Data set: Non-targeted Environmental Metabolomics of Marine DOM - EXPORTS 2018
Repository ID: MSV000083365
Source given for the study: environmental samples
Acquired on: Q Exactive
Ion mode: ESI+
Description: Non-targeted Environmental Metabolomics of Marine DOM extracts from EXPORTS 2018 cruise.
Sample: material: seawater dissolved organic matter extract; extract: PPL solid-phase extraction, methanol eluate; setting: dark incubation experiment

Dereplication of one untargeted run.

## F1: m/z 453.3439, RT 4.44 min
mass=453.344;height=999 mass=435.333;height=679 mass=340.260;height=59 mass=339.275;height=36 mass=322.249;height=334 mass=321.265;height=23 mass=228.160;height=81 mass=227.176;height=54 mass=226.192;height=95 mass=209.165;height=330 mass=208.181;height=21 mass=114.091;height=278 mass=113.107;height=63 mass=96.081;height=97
Composition C24H45N4O4+; not identified further. Estimated probability 0.99.
Peaks: 453.344 = precursor; 435.333 = C24H43N4O3+ (H2O lost); 340.260 = C18H34N3O3+; 339.275 = C18H35N4O2+; 322.249 = C18H32N3O2+; 228.160 = C12H22NO3+; 227.176 = C12H23N2O2+; 226.192 = C12H24N3O+; 209.165 = C12H21N2O+; 114.091 = C6H12NO+; 113.107 = C6H13N2+; 96.081 = C6H10N+

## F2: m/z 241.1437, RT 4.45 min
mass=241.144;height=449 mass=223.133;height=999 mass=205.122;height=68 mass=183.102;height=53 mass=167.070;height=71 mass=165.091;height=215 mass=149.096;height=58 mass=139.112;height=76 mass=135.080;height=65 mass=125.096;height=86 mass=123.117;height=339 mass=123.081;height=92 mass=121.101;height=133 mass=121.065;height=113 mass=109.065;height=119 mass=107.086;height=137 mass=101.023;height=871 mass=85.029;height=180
Ion C13H21O4+, likely [M+H]+ of C13H20O4; structure open. Estimated probability 0.95.
Peaks: 241.144 = precursor; 223.133 = C13H19O3+ (H2O lost); 205.122 = C13H17O2+ (2 H2O lost); 183.102 = C10H15O3+ (C3H6O lost); 167.070 = C9H11O3+ (C4H10O lost); 165.091 = C10H13O2+ (C3H8O2 lost); 149.096 = C10H13O+ (C3H8O3 lost); 139.112 = C9H15O+; 135.080 = C9H11O+; 125.096 = C8H13O+; 123.117 = C9H15+; 121.101 = C9H13+; 121.065 = C8H9O+; 109.065 = C7H9O+; 107.086 = C8H11+; 101.023 = C4H5O3+; 85.029 = C4H5O2+

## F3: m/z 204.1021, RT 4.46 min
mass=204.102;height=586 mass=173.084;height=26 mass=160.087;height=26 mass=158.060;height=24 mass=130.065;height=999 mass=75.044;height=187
Composition C12H14NO2+; not identified further. Estimated probability 0.99.
Peaks: 204.102 = precursor; 130.065 = C9H8N+ (C3H6O2 lost); 75.044 = C3H7O2+

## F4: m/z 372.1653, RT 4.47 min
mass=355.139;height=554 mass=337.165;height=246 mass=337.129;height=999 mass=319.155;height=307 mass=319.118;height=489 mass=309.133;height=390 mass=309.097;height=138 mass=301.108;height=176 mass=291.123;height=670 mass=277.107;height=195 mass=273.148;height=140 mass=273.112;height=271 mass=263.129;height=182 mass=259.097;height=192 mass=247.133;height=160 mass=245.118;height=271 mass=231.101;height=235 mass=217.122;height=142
Ion C17H26NO8+, likely [M+NH4]+ of C17H22O8; structure open. Estimated probability 0.97.
Peaks: 355.139 = C17H23O8+ (NH3 lost); 337.129 = C17H21O7+ (H2O + NH3 lost); 319.118 = C17H19O6+ (2 H2O + NH3 lost); 309.133 = C16H21O6+ (CH5NO2 lost); 309.097 = C15H17O7+ (C2H9NO lost); 301.108 = C17H17O5+ (H9NO3 lost); 291.123 = C16H19O5+ (CH7NO3 lost); 277.107 = C15H17O5+ (C2H9NO3 lost); 273.112 = C16H17O4+ (CH9NO4 lost); 263.129 = C15H19O4+; 259.097 = C15H15O4+; 247.133 = C15H19O3+; 245.118 = C15H17O3+; 231.101 = C14H15O3+; 217.122 = C14H17O2+

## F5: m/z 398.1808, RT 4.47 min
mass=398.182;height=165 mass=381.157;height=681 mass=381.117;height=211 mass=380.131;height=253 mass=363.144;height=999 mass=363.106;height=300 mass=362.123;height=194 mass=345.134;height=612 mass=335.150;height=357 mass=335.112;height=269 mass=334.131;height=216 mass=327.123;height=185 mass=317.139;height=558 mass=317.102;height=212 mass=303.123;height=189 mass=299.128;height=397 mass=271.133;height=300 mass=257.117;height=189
Ion C19H28NO8+, likely [M+NH4]+ of C19H24O8; structure open. Estimated probability 0.97.
Peaks: 398.182 = precursor; 363.144 = C19H23O7+ (H2O + NH3 lost); 345.134 = C19H21O6+ (2 H2O + NH3 lost); 335.150 = C18H23O6+ (CH5NO2 lost); 335.112 = C17H19O7+ (C2H9NO lost); 327.123 = C19H19O5+ (H9NO3 lost); 317.139 = C18H21O5+ (CH7NO3 lost); 317.102 = C17H17O6+ (C2H11NO2 lost); 303.123 = C17H19O5+ (C2H9NO3 lost); 299.128 = C18H19O4+ (CH9NO4 lost); 271.133 = C17H19O3+; 257.117 = C16H17O3+

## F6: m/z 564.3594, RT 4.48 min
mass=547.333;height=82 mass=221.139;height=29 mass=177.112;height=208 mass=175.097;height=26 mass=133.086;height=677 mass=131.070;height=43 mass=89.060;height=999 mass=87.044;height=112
[M+NH4]+ of dodecaethylene glycol (C24H50O13); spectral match. O(CCOCCOCCOCCOCCOCCO)CCOCCOCCOCCOCCOCCO.
Peaks: 547.333 = C24H51O13+ (NH3 lost); 221.139 = C10H21O5+ (piece *CCOCCOCCOCCOCCO); 177.112 = C8H17O4+ (piece *CCOCCOCCOCCO); 175.097 = C8H15O4+; 133.086 = C6H13O3+ (piece *CCOCCOCCO); 131.070 = C6H11O3+; 89.060 = C4H9O2+ (piece *CCOCCO); 87.044 = C4H7O2+

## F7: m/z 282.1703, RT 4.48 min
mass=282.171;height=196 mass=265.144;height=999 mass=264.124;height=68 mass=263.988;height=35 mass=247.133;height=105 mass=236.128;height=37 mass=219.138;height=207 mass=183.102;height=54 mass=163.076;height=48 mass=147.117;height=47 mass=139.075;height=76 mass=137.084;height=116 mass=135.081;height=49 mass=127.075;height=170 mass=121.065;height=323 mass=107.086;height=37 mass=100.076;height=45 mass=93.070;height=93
Composition C15H24NO4+; not identified further. Estimated probability 1.00.
Peaks: 282.171 = precursor; 265.144 = C15H21O4+ (NH3 lost); 247.133 = C15H19O3+ (H2O + NH3 lost); 219.138 = C14H19O2+ (CH5NO2 lost); 183.102 = C10H15O3+ (C5H9NO lost); 163.076 = C10H11O2+; 147.117 = C11H15+; 139.075 = C8H11O2+; 135.081 = C9H11O+; 127.075 = C7H11O2+; 121.065 = C8H9O+; 93.070 = C7H9+

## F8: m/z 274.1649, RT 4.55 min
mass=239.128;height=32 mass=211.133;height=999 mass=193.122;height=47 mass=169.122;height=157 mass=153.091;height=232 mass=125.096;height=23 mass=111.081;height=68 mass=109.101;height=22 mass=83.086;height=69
Composition C13H24NO5+; not identified further. Estimated probability 1.00.
Peaks: 211.133 = C12H19O3+ (CH5NO2 lost); 193.122 = C12H17O2+ (CH7NO3 lost); 169.122 = C10H17O2+; 153.091 = C9H13O2+; 111.081 = C7H11O+; 83.086 = C6H11+

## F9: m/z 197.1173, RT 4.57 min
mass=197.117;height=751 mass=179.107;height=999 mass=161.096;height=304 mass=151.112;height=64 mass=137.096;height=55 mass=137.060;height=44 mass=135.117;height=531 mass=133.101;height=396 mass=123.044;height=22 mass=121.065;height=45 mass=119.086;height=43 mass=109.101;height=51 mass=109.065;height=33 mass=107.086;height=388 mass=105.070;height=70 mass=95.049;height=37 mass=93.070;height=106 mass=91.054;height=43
Putatively Loliolide (C11H16O3, [M+H]+): CC1(C)CC(O)CC2(C)OC(=O)C=C12.
Peaks: 197.117 = precursor; 179.107 = C11H15O2+ (H2O lost); 161.096 = C11H13O+ (2 H2O lost); 151.112 = C10H15O+ (CH2O2 lost); 137.096 = C9H13O+ (C2H4O2 lost); 137.060 = C8H9O2+ (C3H8O lost); 135.117 = C10H15+ (CH2O3 lost); 133.101 = C10H13+ (CH2O2 + H2O lost); 123.044 = C7H7O2+ (C4H10O lost); 121.065 = C8H9O+ (C3H8O2 lost); 119.086 = C9H11+ (C2H6O3 lost); 109.101 = C8H13+ (C3H4O3 lost); 109.065 = C7H9O+ (C4H8O2 lost); 107.086 = C8H11+ (C3H6O3 lost); 105.070 = C8H9+ (C3H8O3 lost); 95.049 = C6H7O+; 93.070 = C7H9+; 91.054 = C7H7+

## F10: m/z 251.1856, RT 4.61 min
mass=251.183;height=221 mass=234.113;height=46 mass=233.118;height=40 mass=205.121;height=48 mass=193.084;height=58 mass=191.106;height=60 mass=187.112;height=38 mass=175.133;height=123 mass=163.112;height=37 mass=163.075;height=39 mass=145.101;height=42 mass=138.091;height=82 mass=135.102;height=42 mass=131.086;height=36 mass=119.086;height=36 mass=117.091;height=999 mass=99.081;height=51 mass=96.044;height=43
Ion C12H27O5+, likely [M+H]+ of C12H26O5; structure open. Estimated probability 0.97.
Peaks: 251.183 = precursor; 175.133 = C9H19O3+ (C3H8O2 lost); 135.102 = C6H15O3+; 117.091 = C6H13O2+; 99.081 = C6H11O+

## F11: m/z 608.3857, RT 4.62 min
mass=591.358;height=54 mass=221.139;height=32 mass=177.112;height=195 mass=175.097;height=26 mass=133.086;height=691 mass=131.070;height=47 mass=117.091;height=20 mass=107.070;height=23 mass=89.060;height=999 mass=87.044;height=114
Level 3: C26H54O14 | [M+NH4]+ | HO-PEG13-OH or isomer | OCCOCCOCCOCCOCCOCCOCCOCCOCCOCCOCCOCCOCCO.
Peaks: 221.139 = C10H21O5+; 177.112 = C8H17O4+; 133.086 = C6H13O3+; 117.091 = C6H13O2+; 89.060 = C4H9O2+; 87.044 = C4H7O2+

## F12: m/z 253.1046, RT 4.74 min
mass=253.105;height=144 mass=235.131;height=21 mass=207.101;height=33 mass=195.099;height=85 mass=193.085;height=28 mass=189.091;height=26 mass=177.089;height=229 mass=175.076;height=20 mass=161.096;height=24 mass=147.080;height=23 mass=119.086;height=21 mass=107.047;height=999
Ion C11H18NaO5+, likely [M+Na]+ of C11H18O5; structure open. This ion alone may not settle the call. Estimated probability 0.91.
Peaks: 253.105 = precursor; 195.099 = C9H16NaO3+ (C2H2O2 lost); 177.089 = C9H14NaO2+ (C2H4O3 lost); 107.047 = C5H8NaO+

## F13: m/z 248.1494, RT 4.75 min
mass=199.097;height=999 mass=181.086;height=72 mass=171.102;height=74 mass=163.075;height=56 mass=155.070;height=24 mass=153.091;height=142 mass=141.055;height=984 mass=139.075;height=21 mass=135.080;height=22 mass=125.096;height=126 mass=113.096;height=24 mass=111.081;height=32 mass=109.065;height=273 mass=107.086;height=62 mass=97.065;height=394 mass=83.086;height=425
Ion C11H22NO5+, likely [M+NH4]+ of C11H18O5; structure open. Estimated probability 0.99.
Peaks: 199.097 = C10H15O4+ (CH7NO lost); 181.086 = C10H13O3+ (CH9NO2 lost); 171.102 = C9H15O3+ (C2H7NO2 lost); 163.075 = C10H11O2+ (CH11NO3 lost); 153.091 = C9H13O2+ (C2H9NO3 lost); 125.096 = C8H13O+; 109.065 = C7H9O+; 107.086 = C8H11+; 97.065 = C6H9O+; 83.086 = C6H11+

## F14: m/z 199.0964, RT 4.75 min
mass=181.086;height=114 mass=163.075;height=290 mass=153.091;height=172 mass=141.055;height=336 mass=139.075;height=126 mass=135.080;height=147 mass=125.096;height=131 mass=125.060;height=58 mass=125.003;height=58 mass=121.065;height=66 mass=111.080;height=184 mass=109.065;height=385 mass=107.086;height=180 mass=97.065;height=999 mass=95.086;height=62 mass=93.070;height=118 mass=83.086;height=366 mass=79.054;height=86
Composition C10H15O4+; not identified further. Estimated probability 1.00.
Peaks: 181.086 = C10H13O3+ (H2O lost); 163.075 = C10H11O2+ (2 H2O lost); 153.091 = C9H13O2+ (CH2O2 lost); 141.055 = C7H9O3+ (C3H6O lost); 139.075 = C8H11O2+ (C2H4O2 lost); 135.080 = C9H11O+ (CH2O2 + H2O lost); 125.096 = C8H13O+ (C2H2O3 lost); 125.060 = C7H9O2+ (C3H6O2 lost); 121.065 = C8H9O+ (C2H6O3 lost); 111.080 = C7H11O+ (C3H4O3 lost); 109.065 = C7H9O+ (C3H6O3 lost); 107.086 = C8H11+ (C2H4O4 lost); 97.065 = C6H9O+; 95.086 = C7H11+; 93.070 = C7H9+; 83.086 = C6H11+; 79.054 = C6H7+

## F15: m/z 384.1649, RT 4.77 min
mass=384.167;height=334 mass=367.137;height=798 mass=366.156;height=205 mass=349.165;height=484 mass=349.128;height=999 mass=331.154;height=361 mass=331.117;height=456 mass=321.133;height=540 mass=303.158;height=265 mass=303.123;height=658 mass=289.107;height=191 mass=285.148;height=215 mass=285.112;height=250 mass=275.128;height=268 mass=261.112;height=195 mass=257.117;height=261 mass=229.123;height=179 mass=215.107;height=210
Composition C18H26NO8+; not identified further. Estimated probability 1.00.
Peaks: 384.167 = precursor; 366.156 = C18H24NO7+ (H2O lost); 349.128 = C18H21O7+ (H2O + NH3 lost); 331.117 = C18H19O6+ (2 H2O + NH3 lost); 321.133 = C17H21O6+ (CH5NO2 lost); 303.123 = C17H19O5+ (CH7NO3 lost); 289.107 = C16H17O5+ (C2H9NO3 lost); 285.112 = C17H17O4+ (CH9NO4 lost); 275.128 = C16H19O4+; 261.112 = C15H17O4+; 257.117 = C16H17O3+; 229.123 = C15H17O2+; 215.107 = C14H15O2+

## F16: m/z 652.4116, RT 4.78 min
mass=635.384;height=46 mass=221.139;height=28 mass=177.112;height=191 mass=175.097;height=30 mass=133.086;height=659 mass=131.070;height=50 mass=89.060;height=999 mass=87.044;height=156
C28H58O15, [M+NH4]+: HO-PEG14-OH or an isomer (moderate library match). C(COCCOCCOCCOCCOCCOCCOCCOCCOCCO)OCCOCCOCCOCCO.
Peaks: 221.139 = C10H21O5+; 177.112 = C8H17O4+; 175.097 = C8H15O4+; 133.086 = C6H13O3+; 131.070 = C6H11O3+; 89.060 = C4H9O2+; 87.044 = C4H7O2+

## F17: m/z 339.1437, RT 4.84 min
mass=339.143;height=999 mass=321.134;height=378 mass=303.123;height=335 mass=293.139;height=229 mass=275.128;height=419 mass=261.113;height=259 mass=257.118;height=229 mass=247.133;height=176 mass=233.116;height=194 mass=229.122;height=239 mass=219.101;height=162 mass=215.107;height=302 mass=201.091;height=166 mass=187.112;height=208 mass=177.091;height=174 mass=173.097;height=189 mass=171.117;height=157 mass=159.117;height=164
Ion C17H23O7+, likely [M+H]+ of C17H22O7; structure open. Estimated probability 0.93.
Peaks: 339.143 = precursor; 321.134 = C17H21O6+ (H2O lost); 303.123 = C17H19O5+ (2 H2O lost); 293.139 = C16H21O5+ (CH2O2 lost); 275.128 = C16H19O4+ (CH2O2 + H2O lost); 261.113 = C15H17O4+ (C2H6O3 lost); 257.118 = C16H17O3+ (CH6O4 lost); 247.133 = C15H19O3+ (C2H4O4 lost); 229.122 = C15H17O2+; 219.101 = C13H15O3+; 215.107 = C14H15O2+; 201.091 = C13H13O2+; 187.112 = C13H15O+; 177.091 = C11H13O2+; 173.097 = C12H13O+; 171.117 = C13H15+; 159.117 = C12H15+

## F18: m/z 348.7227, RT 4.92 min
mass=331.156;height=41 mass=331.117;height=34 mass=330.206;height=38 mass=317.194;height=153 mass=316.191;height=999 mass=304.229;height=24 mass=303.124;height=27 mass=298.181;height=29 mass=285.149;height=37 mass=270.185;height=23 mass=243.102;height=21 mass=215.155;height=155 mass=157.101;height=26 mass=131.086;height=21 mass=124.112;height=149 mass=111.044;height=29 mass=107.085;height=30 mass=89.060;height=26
No annotation.

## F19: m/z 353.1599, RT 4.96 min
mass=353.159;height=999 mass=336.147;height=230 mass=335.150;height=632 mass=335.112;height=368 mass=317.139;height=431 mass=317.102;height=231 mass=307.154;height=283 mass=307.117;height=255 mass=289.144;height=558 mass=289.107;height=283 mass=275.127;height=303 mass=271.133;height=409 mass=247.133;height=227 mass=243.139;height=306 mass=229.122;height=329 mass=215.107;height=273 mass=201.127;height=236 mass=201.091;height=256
Ion C18H25O7+, likely [M+H]+ of C18H24O7; structure open. Estimated probability 0.83.
Structure candidates for C18H24O7 [M+H]+, most likely first: CC1C(=O)OC2CC34C5CC(C(C)(C)C)C3C(O)OC4(C(=O)O5)C21O 8%; CC(O)C1OC(=O)CC2C1CC1OC(=O)C3(C)C(O)C4OC4C2(C)C13 (in silico) 4%; C=C(C)C1C2OC(=O)C1C1(O)C3OC3C3(CCC(C)(O)O3)C1(C)C2O 3%; none of these 85%
Peaks: 353.159 = precursor; 335.150 = C18H23O6+ (H2O lost); 317.139 = C18H21O5+ (2 H2O lost); 307.154 = C17H23O5+ (CH2O2 lost); 307.117 = C16H19O6+ (C2H6O lost); 289.144 = C17H21O4+ (CH2O2 + H2O lost); 289.107 = C16H17O5+ (C2H8O2 lost); 275.127 = C16H19O4+ (C2H6O3 lost); 271.133 = C17H19O3+ (CH6O4 lost); 247.133 = C15H19O3+; 243.139 = C16H19O2+; 229.122 = C15H17O2+; 215.107 = C14H15O2+; 201.127 = C14H17O+; 201.091 = C13H13O2+

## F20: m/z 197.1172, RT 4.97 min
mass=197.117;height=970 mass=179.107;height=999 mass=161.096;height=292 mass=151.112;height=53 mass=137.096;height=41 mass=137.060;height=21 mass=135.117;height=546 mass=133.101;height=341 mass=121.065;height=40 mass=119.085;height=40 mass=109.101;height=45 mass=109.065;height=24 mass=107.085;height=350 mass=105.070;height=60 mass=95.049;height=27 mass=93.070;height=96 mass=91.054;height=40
Loliolide, C11H16O3, [M+H]+, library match (level 2). SMILES C1(O)CC(C)(C)C2=CC(=O)OC2(C)C1.
Peaks: 197.117 = precursor; 179.107 = C11H15O2+ (H2O lost); 161.096 = C11H13O+ (2 H2O lost); 151.112 = C10H15O+ (CH2O2 lost); 137.096 = C9H13O+ (C2H4O2 lost); 137.060 = C8H9O2+ (C3H8O lost); 135.117 = C10H15+ (CH2O3 lost); 133.101 = C10H13+ (CH2O2 + H2O lost); 121.065 = C8H9O+ (C3H8O2 lost); 119.085 = C9H11+ (C2H6O3 lost); 109.101 = C8H13+ (C3H4O3 lost); 109.065 = C7H9O+ (C4H8O2 lost); 107.085 = C8H11+ (C3H6O3 lost); 105.070 = C8H9+ (C3H8O3 lost); 95.049 = C6H7O+; 93.070 = C7H9+; 91.054 = C7H7+

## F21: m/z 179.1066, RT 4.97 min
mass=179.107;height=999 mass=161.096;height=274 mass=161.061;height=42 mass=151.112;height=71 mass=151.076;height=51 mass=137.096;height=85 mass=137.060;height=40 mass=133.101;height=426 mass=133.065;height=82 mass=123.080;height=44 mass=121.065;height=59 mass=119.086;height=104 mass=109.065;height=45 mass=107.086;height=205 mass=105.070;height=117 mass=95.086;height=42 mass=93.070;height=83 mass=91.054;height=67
Composition C11H15O2+; not identified further. Estimated probability 1.00. Possibly an in-source product of F20.
Peaks: 179.107 = precursor; 161.096 = C11H13O+ (H2O lost); 151.112 = C10H15O+ (CO lost); 151.076 = C9H11O2+ (C2H4 lost); 137.096 = C9H13O+ (C2H2O lost); 137.060 = C8H9O2+ (C3H6 lost); 133.101 = C10H13+ (CH2O2 lost); 133.065 = C9H9O+ (C2H6O lost); 121.065 = C8H9O+ (C3H6O lost); 119.086 = C9H11+ (C2H4O2 lost); 109.065 = C7H9O+ (C4H6O lost); 107.086 = C8H11+ (C3H4O2 lost); 105.070 = C8H9+ (C3H6O2 lost); 95.086 = C7H11+ (C4H4O2 lost); 93.070 = C7H9+ (C4H6O2 lost); 91.054 = C7H7+ (C4H8O2 lost)

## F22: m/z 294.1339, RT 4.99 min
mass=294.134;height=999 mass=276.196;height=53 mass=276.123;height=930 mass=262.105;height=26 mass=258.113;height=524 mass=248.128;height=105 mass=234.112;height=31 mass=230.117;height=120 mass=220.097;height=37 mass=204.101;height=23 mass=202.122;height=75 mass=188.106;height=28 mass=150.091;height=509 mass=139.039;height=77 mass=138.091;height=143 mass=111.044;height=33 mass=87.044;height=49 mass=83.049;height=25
Composition C15H20NO5+; not identified further. Estimated probability 1.00.
Peaks: 294.134 = precursor; 276.123 = C15H18NO4+ (H2O lost); 258.113 = C15H16NO3+ (2 H2O lost); 248.128 = C14H18NO3+ (CH2O2 lost); 230.117 = C14H16NO2+ (CH2O2 + H2O lost); 220.097 = C12H14NO3+ (C3H6O2 lost); 202.122 = C13H16NO+ (C2H4O4 lost); 150.091 = C9H12NO+; 139.039 = C7H7O3+; 138.091 = C8H12NO+; 87.044 = C4H7O2+

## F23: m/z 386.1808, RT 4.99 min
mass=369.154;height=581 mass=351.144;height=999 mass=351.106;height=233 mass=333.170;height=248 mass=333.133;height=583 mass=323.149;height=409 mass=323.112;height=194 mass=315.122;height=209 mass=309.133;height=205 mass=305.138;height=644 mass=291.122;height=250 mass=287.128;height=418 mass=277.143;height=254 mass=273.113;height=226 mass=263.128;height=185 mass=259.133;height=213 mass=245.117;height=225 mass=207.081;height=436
Ion C18H28NO8+, likely [M+NH4]+ of C18H24O8; structure open. Estimated probability 0.97.
Peaks: 369.154 = C18H25O8+ (NH3 lost); 351.144 = C18H23O7+ (H2O + NH3 lost); 333.133 = C18H21O6+ (2 H2O + NH3 lost); 323.149 = C17H23O6+ (CH5NO2 lost); 323.112 = C16H19O7+ (C2H9NO lost); 315.122 = C18H19O5+ (H9NO3 lost); 309.133 = C16H21O6+ (C2H7NO2 lost); 305.138 = C17H21O5+ (CH7NO3 lost); 291.122 = C16H19O5+ (C2H9NO3 lost); 287.128 = C17H19O4+ (CH9NO4 lost); 277.143 = C16H21O4+; 273.113 = C16H17O4+; 263.128 = C15H19O4+; 259.133 = C16H19O3+; 245.117 = C15H17O3+; 207.081 = C15H11O+

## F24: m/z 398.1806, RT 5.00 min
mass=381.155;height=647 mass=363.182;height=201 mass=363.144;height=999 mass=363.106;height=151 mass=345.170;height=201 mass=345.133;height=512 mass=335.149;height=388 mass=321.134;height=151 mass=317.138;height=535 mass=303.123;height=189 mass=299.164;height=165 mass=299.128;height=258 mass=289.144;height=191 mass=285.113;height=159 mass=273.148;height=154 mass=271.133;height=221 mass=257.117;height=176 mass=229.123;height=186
Ion C19H28NO8+, likely [M+NH4]+ of C19H24O8; structure open. Estimated probability 0.97.
Peaks: 381.155 = C19H25O8+ (NH3 lost); 363.144 = C19H23O7+ (H2O + NH3 lost); 345.133 = C19H21O6+ (2 H2O + NH3 lost); 335.149 = C18H23O6+ (CH5NO2 lost); 321.134 = C17H21O6+ (C2H7NO2 lost); 317.138 = C18H21O5+ (CH7NO3 lost); 303.123 = C17H19O5+ (C2H9NO3 lost); 299.128 = C18H19O4+ (CH9NO4 lost); 289.144 = C17H21O4+; 285.113 = C17H17O4+; 273.148 = C17H21O3+; 271.133 = C17H19O3+; 257.117 = C16H17O3+; 229.123 = C15H17O2+

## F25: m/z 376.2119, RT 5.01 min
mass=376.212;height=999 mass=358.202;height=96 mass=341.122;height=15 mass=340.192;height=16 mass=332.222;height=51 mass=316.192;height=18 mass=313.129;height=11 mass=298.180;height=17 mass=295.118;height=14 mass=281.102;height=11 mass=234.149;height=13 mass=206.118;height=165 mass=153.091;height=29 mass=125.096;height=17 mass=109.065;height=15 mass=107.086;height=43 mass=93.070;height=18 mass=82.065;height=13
Ion C21H30NO5+, likely [M+H]+ of C21H29NO5; structure open. Estimated probability 0.75.
Peaks: 376.212 = precursor; 358.202 = C21H28NO4+ (H2O lost); 340.192 = C21H26NO3+ (2 H2O lost); 332.222 = C20H30NO3+ (CO2 lost); 316.192 = C19H26NO3+ (C2H4O2 lost); 298.180 = C19H24NO2+ (C2H6O3 lost); 234.149 = C14H20NO2+; 206.118 = C12H16NO2+; 153.091 = C9H13O2+; 125.096 = C8H13O+; 109.065 = C7H9O+; 107.086 = C8H11+; 93.070 = C7H9+; 82.065 = C5H8N+

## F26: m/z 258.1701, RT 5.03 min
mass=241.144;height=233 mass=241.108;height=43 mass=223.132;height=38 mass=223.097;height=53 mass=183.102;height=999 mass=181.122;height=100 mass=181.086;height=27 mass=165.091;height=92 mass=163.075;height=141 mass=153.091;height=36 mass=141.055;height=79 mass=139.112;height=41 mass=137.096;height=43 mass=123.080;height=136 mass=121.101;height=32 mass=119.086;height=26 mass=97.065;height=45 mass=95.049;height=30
Composition C13H24NO4+; not identified further. Estimated probability 1.00.
Peaks: 241.144 = C13H21O4+ (NH3 lost); 183.102 = C10H15O3+ (C3H9NO lost); 181.122 = C11H17O2+ (C2H7NO2 lost); 165.091 = C10H13O2+ (C3H11NO2 lost); 163.075 = C10H11O2+ (C3H13NO2 lost); 141.055 = C7H9O3+; 139.112 = C9H15O+; 137.096 = C9H13O+; 97.065 = C6H9O+

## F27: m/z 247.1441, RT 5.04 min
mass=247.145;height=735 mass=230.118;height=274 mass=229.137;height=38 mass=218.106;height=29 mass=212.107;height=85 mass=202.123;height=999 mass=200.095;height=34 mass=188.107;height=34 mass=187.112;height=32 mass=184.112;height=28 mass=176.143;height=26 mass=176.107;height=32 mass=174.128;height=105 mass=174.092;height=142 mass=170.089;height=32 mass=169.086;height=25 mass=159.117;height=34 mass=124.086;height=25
Composition C14H19N2O2+; not identified further. Estimated probability 1.00.
Peaks: 247.145 = precursor; 230.118 = C14H16NO2+ (NH3 lost); 212.107 = C14H14NO+ (H2O + NH3 lost); 202.123 = C13H16NO+ (CH3NO lost); 174.128 = C12H16N+ (C2H3NO2 lost); 174.092 = C11H12NO+ (C3H7NO lost)

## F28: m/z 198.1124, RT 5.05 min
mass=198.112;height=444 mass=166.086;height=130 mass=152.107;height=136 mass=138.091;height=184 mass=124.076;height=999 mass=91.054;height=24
Ion C10H16NO3+, likely [M+H]+ of C10H15NO3; structure open. Estimated probability 0.73.
Peaks: 198.112 = precursor; 166.086 = C9H12NO2+ (CH4O lost); 152.107 = C9H14NO+ (CH2O2 lost); 138.091 = C8H12NO+ (C2H4O2 lost); 124.076 = C7H10NO+ (C3H6O2 lost)

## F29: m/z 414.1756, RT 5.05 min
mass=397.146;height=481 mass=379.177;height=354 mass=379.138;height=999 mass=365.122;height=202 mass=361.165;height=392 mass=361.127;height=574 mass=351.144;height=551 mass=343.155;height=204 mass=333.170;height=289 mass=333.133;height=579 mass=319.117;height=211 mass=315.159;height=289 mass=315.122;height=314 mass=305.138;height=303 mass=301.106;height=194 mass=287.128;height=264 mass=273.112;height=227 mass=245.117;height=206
Ion C19H28NO9+, likely [M+NH4]+ of C19H24O9; structure open. Estimated probability 0.97.
Peaks: 379.138 = C19H23O8+ (H2O + NH3 lost); 361.127 = C19H21O7+ (2 H2O + NH3 lost); 351.144 = C18H23O7+ (CH5NO2 lost); 333.133 = C18H21O6+ (CH7NO3 lost); 319.117 = C17H19O6+ (C2H9NO3 lost); 315.122 = C18H19O5+ (CH9NO4 lost); 305.138 = C17H21O5+; 301.106 = C17H17O5+; 287.128 = C17H19O4+; 273.112 = C16H17O4+; 245.117 = C15H17O3+
